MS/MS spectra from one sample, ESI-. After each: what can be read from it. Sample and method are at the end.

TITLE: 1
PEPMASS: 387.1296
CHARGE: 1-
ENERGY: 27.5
99.008  160
111.008  32
123.008  39
139.003  70
140.011  61
141.018  384 C6H5O4-
165.019  54 C8H5O4-
168.005  150
179.071  132 C10H11O3-
183.066  49 C9H11O4-
207.066  118 C11H11O4- (loss of C6H12O6)
224.068  387 C11H12O5-•
225.076  999 C11H13O5- (loss of C6H10O5)
226.080  52
249.076  47 C13H13O5- (loss of C4H10O5)
303.072  44 C12H15O9- (loss of C5H8O)
387.130  319 C17H23O10- (precursor)
ID: C17H23O10-; most likely C17H24O10 as [M-H]-. No structure assigned. Likely class: Organooxygen compounds.

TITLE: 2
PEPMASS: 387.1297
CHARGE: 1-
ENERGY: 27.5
99.008  155
101.060  32
111.008  31
123.008  37
139.003  74
140.011  55
141.018  283
163.076  31
168.005  114
179.071  137 C10H11O3-
183.065  57
207.066  140 C11H11O4- (loss of C6H12O6)
223.062  36
224.069  441 C11H12O5-•
225.076  999 C11H13O5- (loss of C6H10O5)
226.080  53
249.077  75 C13H13O5- (loss of C4H10O5)
285.061  32
303.072  32
387.130  397 C17H23O10- (precursor)
ID: C17H23O10-; most likely C17H24O10 as [M-H]-. No structure assigned. Likely class: Organooxygen compounds.

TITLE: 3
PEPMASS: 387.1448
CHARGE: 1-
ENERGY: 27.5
99.008  169
138.031  130 C7H6O3-•
141.018  434 C6H5O4-
153.055  246
159.044  164
160.052  193 C10H8O2-•
165.019  148 C8H5O4-
168.005  187
177.055  901 C10H9O3-
178.063  257 C10H10O3-•
179.071  169 C10H11O3-
187.039  111 C11H7O3-
188.047  141 C11H8O3-•
191.071  260 C11H11O3- (loss of C10H12O4)
192.078  119
203.071  823 C12H11O3- (loss of C9H12O4)
206.058  221 C11H10O4-•
207.066  133 C11H11O4- (loss of C10H12O3)
221.081  799 C12H13O4- (loss of C9H10O3)
224.068  594 C11H12O5-•
225.076  999 C11H13O5- (loss of C10H10O2)
369.135  149 C21H21O6- (loss of H2O)
ID: C21H23O7-; most likely C21H24O7 as [M-H]-. No structure assigned.

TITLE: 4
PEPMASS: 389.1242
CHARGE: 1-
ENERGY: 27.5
59.013  53
71.013  44
101.023  40
143.049  83 C10H7O-
185.060  132 C12H9O2-
227.071  999 C14H11O3- (loss of C6H10O5)
228.074  73
ID: Piceid, C20H22O8, [M-H]-, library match (level 2). SMILES C1(O)C(Oc2cc(O)cc(C=Cc3ccc(O)cc3)c2)OC(CO)C(O)C1O A positional isomer or stereoisomer could give the same spectrum.

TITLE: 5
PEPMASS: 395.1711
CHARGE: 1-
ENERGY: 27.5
59.013  620
135.044  60
147.044  40
149.060  56 C9H9O2-
151.076  45 C9H11O2-
159.044  35
161.060  103
171.044  57
175.076  96 C11H11O2-
189.055  325 C11H9O3-
189.091  40
203.071  114 C12H11O3- (loss of C8H16O5)
204.078  51
218.095  43
230.094  521 C14H14O3-•
231.098  39
241.123  44 C16H17O2- (loss of C4H10O6)
259.134  999 C16H19O3- (loss of C4H8O5)
260.136  97
291.160  889 C17H23O4- (loss of C3H4O4)
292.163  74
335.150  42 C18H23O6- (loss of C2H4O2)
ID: Composition C20H27O8-; not identified further.

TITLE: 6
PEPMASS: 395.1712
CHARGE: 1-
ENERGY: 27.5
59.013  648
71.013  113
73.028  68
85.028  74
101.023  86
113.023  70
119.049  58
135.044  68 C8H7O2-
149.060  49
159.044  55
161.060  90 C10H9O2-
171.044  80
175.075  120
189.055  299 C11H9O3-
203.071  116 C12H11O3- (loss of C8H16O5)
218.095  51
230.094  563 C14H14O3-•
259.134  969 C16H19O3- (loss of C4H8O5)
260.137  100
291.160  999 C17H23O4- (loss of C3H4O4)
292.164  92
335.149  77
ID: Composition C20H27O8-; not identified further.

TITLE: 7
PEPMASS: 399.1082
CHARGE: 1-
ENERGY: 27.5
109.028  81
121.065  82
137.024  111 C7H5O3-
139.040  82 C7H7O3-
147.008  133
161.096  164
163.076  99 C10H11O2-
165.018  116 C8H5O4-
167.034  59
175.003  612
176.009  42
187.076  54 C12H11O2-
191.034  214 C10H7O4-
193.014  999 C9H5O5-
205.086  456 C12H13O3- (loss of C9H6O5)
231.066  287 C13H11O4- (loss of C8H8O4)
233.081  120
259.061  154 C14H11O5- (loss of C7H8O3)
261.077  84 C14H13O5- (loss of C7H6O3)
337.108  97 C20H17O5- (loss of CH2O3)
371.113  49
381.097  241 C21H17O7- (loss of H2O)
ID: Composition C21H19O8-; not identified further.

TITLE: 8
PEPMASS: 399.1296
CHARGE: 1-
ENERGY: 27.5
81.033  58
109.065  31
111.044  58
125.023  45
151.076  410
195.066  999 C10H11O4-
196.069  44
219.066  204 C12H11O4- (loss of C6H12O6)
237.076  103 C12H13O5- (loss of C6H10O5)
249.077  35
399.130  42 C18H23O10- (precursor)
ID: C18H23O10-; most likely C18H24O10 as [M-H]-. No structure assigned. Likely class: Organooxygen compounds.

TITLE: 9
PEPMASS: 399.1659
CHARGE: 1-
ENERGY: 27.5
59.013  92
81.033  58
109.065  32
111.044  58
125.023  47
149.044  35
151.076  408 C9H11O2-
195.066  999 C10H11O4-
196.069  60
209.081  31
219.066  211 C12H11O4- (loss of C7H16O5)
223.134  63 C13H19O3- (loss of C6H8O6)
237.077  99 C12H13O5- (loss of C7H14O4)
249.076  33
ID: Composition C19H27O9-; not identified further.

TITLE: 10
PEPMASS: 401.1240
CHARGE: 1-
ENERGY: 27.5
93.033  59
109.028  61
121.028  290
123.080  78
137.024  93 C7H5O3-
139.112  76
147.008  86
147.080  71
163.112  73 C11H15O-
165.019  117 C8H5O4-
165.091  130 C10H13O2-
175.003  345
191.034  352 C10H7O4-
193.014  999 C9H5O5-
207.102  397 C12H15O3- (loss of C9H6O5)
233.082  178 C13H13O4- (loss of C8H8O4)
235.097  72 C13H15O4- (loss of C8H6O4)
261.077  114 C14H13O5- (loss of C7H8O3)
313.072  73 C17H13O6- (loss of C4H8O2)
339.123  102 C20H19O5- (loss of CH2O3)
360.065  102
383.115  122 C21H19O7- (loss of H2O)
ID: Composition C21H21O8-; not identified further. Likely class: Flavonoids.

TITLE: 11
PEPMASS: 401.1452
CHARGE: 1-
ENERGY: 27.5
59.013  57
71.013  45
73.028  20
83.013  24
85.028  35
95.013  29 C3HN3O-•
101.023  43
107.013  28
111.008  34 C3HN3O2-•
113.023  19 C3H3N3O2-•
123.008  161 C4HN3O2-•
124.015  12 C4H2N3O2-
125.023  141 C4H3N3O2-•
127.003  13 C6H4FS-
136.987  20
139.003  54 C7H4FS-
140.010  44 C7H5FS-•
141.018  32 C7H6FS-
151.003  113 C8H4FS-
168.006  47 C8H5FOS-•
169.013  160 C8H6FOS-
401.145  999 C20H22FN4O2S- (precursor)
ID: Ion C20H22FN4O2S-; neutral C20H23FN4O2S, RDBE 11; structure open.

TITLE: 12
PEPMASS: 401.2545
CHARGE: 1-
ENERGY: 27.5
57.033  79
59.013  115
87.044  83
91.039  65
121.028  339
171.102  51
181.065  94 C13H9O-
181.123  50 C11H17O2-
193.014  104
195.138  86 C12H19O2-
197.118  123 C11H17O3-
207.102  62
211.134  45 C12H19O3- (loss of C9H18O4)
221.154  81
225.055  77
239.165  863 C14H23O3- (loss of C7H14O4)
240.168  51
291.197  209 C18H27O3- (loss of C3H10O4)
309.208  468 C18H29O4- (loss of C3H8O3)
327.218  999 C18H31O5- (loss of C3H6O2)
328.221  108
357.099  48
ID: Composition C21H37O7-; not identified further.

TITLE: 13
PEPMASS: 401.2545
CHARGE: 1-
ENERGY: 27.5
59.013  99
71.013  85
85.028  82
89.023  44
91.039  200
97.065  37
171.102  159 C9H15O3-
211.133  212 C12H19O3- (loss of C9H18O4)
221.118  45
229.144  145 C12H21O4- (loss of C9H16O3)
239.129  31
291.197  68 C18H27O3- (loss of C3H10O4)
309.207  69 C18H29O4- (loss of C3H8O3)
327.218  999 C18H31O5- (loss of C3H6O2)
328.221  109
ID: Composition C21H37O7-; not identified further. Likely class: Fatty Acyls.

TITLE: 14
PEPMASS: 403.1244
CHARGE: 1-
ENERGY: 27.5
59.012  162
71.012  103
111.008  95 C5H3O3-
123.008  70
123.081  75
125.023  82
125.060  232
139.003  331
151.076  84 C9H11O2-
154.998  153
156.006  112 C6H4O5-•
157.013  183 C6H5O5-
179.071  413 C10H11O3-
195.066  409 C10H11O4-
197.081  203 C10H13O4-
223.061  999 C11H11O5- (loss of C6H12O6)
239.055  78 C11H11O6- (loss of C6H12O5)
240.064  650 C11H12O6-•
241.071  218 C11H13O6- (loss of C6H10O5)
319.066  77
385.116  94
403.124  316 C17H23O11- (precursor)
ID: C17H23O11-; most likely C17H24O11 as [M-H]-. No structure assigned.

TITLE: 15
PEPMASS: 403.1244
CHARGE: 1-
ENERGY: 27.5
59.013  184
71.013  92
95.013  79
111.007  165
113.023  136
125.024  127 C6H5O3-
125.060  193
139.003  464
154.997  120
156.006  110 C6H4O5-•
157.014  176 C6H5O5-
167.071  93 C9H11O3-
179.071  476 C10H11O3-
195.066  440 C10H11O4-
197.009  155 C8H5O6-
197.082  152 C10H13O4-
223.061  999 C11H11O5- (loss of C6H12O6)
240.063  538 C11H12O6-•
241.071  295 C11H13O6- (loss of C6H10O5)
319.067  88 C12H15O10- (loss of C5H8O)
385.113  142 C17H21O10- (loss of H2O)
403.124  355 C17H23O11- (precursor)
ID: C17H23O11-; most likely C17H24O11 as [M-H]-. No structure assigned.

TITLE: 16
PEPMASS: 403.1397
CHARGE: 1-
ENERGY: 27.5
181.065  34
197.060  55 C13H9O2-
225.055  446 C14H9O3- (loss of C7H14O5)
226.061  89
241.087  999 C15H13O3- (loss of C6H10O5)
242.090  89
ID: Composition C21H23O8-; not identified further. Likely class: Stilbenes.

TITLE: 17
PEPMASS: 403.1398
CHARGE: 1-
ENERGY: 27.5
225.055  443 C14H9O3- (loss of C7H14O5)
226.062  83
241.087  999 C15H13O3- (loss of C6H10O5)
242.090  77
ID: Composition C21H23O8-; not identified further. Likely class: Stilbenes.

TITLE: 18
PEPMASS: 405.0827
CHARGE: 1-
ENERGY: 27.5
59.012  622
187.039  45 C11H7O3-
188.047  349 C11H8O3-•
190.027  42
215.035  65 C12H7O4- (loss of C7H10O6)
216.042  124 C12H8O4-•
219.030  42 C11H7O5- (loss of C8H10O5)
220.037  47
229.087  225 C14H13O3- (loss of C5H4O7)
239.071  61 C15H11O3- (loss of C4H6O7)
257.082  999 C15H13O4- (loss of C4H4O6)
258.085  67
301.072  93 C16H13O6- (loss of C3H4O4)
ID: C19H17O10-; most likely C19H18O10 as [M-H]-. No structure assigned.

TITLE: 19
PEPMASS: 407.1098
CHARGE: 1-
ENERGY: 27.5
59.013  474
71.013  147
82.029  120
87.008  106
149.008  356 C4H5O6-
187.076  118 C12H11O2-
217.061  110 C11H9N2O3- (loss of C7H10O6)
229.061  124
231.077  152 C12H11N2O3- (loss of C6H8O6)
243.041  250 C12H7N2O4- (loss of C6H12O5)
244.099  160 C14H14NO3- (loss of C4H5NO6)
257.058  145 C13H9N2O4- (loss of C5H10O5)
259.072  496 C13H11N2O4- (loss of C5H8O5)
271.072  210 C14H11N2O4- (loss of C4H8O5)
275.093  243 C15H15O5- (loss of C3H4N2O4)
287.104  783 C15H15N2O4- (loss of C3H4O5)
291.098  103
313.083  999 C16H13N2O5- (loss of C2H6O4)
331.094  639 C16H15N2O6- (loss of C2H4O3)
347.170  109
375.084  215 C17H15N2O8- (loss of CH4O)
407.110  518 C18H19N2O9- (precursor)
ID: C18H19N2O9-; most likely C18H20N2O9 as [M-H]-. No structure assigned.

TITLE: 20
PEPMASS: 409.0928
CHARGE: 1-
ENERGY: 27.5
59.013  121
225.055  152 C14H9O3- (loss of C8H8O5)
251.035  125
267.065  82
268.038  117 C15H8O5-•
289.051  99
290.058  84
291.067  220 C18H11O4- (loss of C4H6O4)
292.037  152
293.046  142 C17H9O5- (loss of C5H8O3)
295.086  85
304.038  82
305.082  260 C19H13O4- (loss of C3H4O4)
309.074  603
309.104  190
318.053  111 C19H10O5-•
333.077  999 C20H13O5- (loss of C2H4O3)
334.081  94
365.103  567 C21H17O6- (loss of CO2)
377.067  651 C21H13O7- (loss of CH4O)
378.070  103
409.094  567 C22H17O8- (precursor)
ID: C22H17O8-; most likely C22H18O8 as [M-H]-. No structure assigned.

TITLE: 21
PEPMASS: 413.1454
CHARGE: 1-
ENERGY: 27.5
59.013  127
81.033  71
123.080  32
125.023  55 C6H5O3-
125.060  75
165.091  402 C10H13O2-
209.081  999 C11H13O4-
210.085  57
223.097  50 C12H15O4- (loss of C7H10O6)
233.082  335 C13H13O4- (loss of C6H12O6)
251.092  133 C13H15O5- (loss of C6H10O5)
353.124  38
413.145  55 C19H25O10- (precursor)
ID: C19H25O10-; most likely C19H26O10 as [M-H]-. No structure assigned. Likely class: Organooxygen compounds.

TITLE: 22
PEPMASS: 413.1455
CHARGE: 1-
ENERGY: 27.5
81.033  66
125.023  53
125.060  65
165.091  375 C10H13O2-
209.081  999 C11H13O4-
210.085  50
233.082  206 C13H13O4- (loss of C6H12O6)
251.092  110 C13H15O5- (loss of C6H10O5)
263.092  32
413.146  51 C19H25O10- (precursor)
ID: C19H25O10-; most likely C19H26O10 as [M-H]-. No structure assigned. Likely class: Organooxygen compounds.

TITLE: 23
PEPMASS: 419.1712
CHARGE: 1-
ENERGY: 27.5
59.013  99
121.028  99
135.044  146
137.024  108 C7H5O3-
147.044  74 C9H7O2-
151.039  67
163.039  80
174.032  63
175.039  267 C10H7O3-
176.048  77
180.042  144 C9H8O4-•
189.055  91 C11H9O3-
190.063  252 C11H10O3-•
191.071  220 C11H11O3-
193.050  131 C10H9O4-
194.058  87
205.086  223 C12H13O3-
207.066  105 C11H11O4-
208.074  100 C11H12O4-•
257.082  156 C15H13O4- (loss of C7H14O4)
389.161  999 C21H25O7- (loss of CH2O)
390.163  123
ID: C22H27O8-; most likely C22H28O8 as [M-H]-. No structure assigned.
Ranked candidates for C22H28O8 [M-H]-: COc1cc(CC2COC(c3cc(OC)c(O)c(OC)c3)C2CO)cc(OC)c1O: 0.43; something else: 0.57

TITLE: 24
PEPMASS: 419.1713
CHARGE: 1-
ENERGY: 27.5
59.013  97
124.016  57
137.024  49 C7H5O3-
139.039  72 C7H7O3-
221.081  48
281.046  57
312.063  52
313.072  177
326.080  43
327.088  163
329.066  100
343.082  130
344.090  215 C18H16O7-•
358.106  458 C19H18O7-•
359.113  784 C19H19O7- (loss of C3H8O)
360.117  59
373.129  704 C20H21O7- (loss of C2H6O)
374.134  75
389.124  203 C20H21O8- (loss of C2H6)
404.148  855 C21H24O8-•
405.151  79
419.171  999 C22H27O8- (precursor)
ID: C22H28O8, seen as [M-H]-. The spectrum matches Lyoniresinol, C(O)C1Cc2cc(OC)c(O)c(OC)c2C(c2cc(OC)c(O)c(OC)c2)C1CO (MSI level 2). Compound class: Lignans, neolignans and related compounds / Aryltetralin lignans.

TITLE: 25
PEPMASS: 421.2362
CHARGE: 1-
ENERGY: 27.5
78.958  293
110.984  517
152.995  43
185.021  999 C4H10O6P-
253.217  219 C16H29O2- (loss of C4H9O5P)
ID: C20H38O7P-; most likely C20H39O7P as [M-H]-. No structure assigned. Likely class: Glycerophospholipids.
Ranked candidates for C20H39O7P [M-H]-: CCCCCCC=CCCCCCCCC(=O)OCC(O)COP(=O)(O)OC (in silico): 0.17; something else: 0.83

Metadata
Study organism: Indigofera bungeana
Mass spectrometer: Q Exactive
Study: Reference metabolome of Indigofera bungeana, several tissues, redundant spectra removed
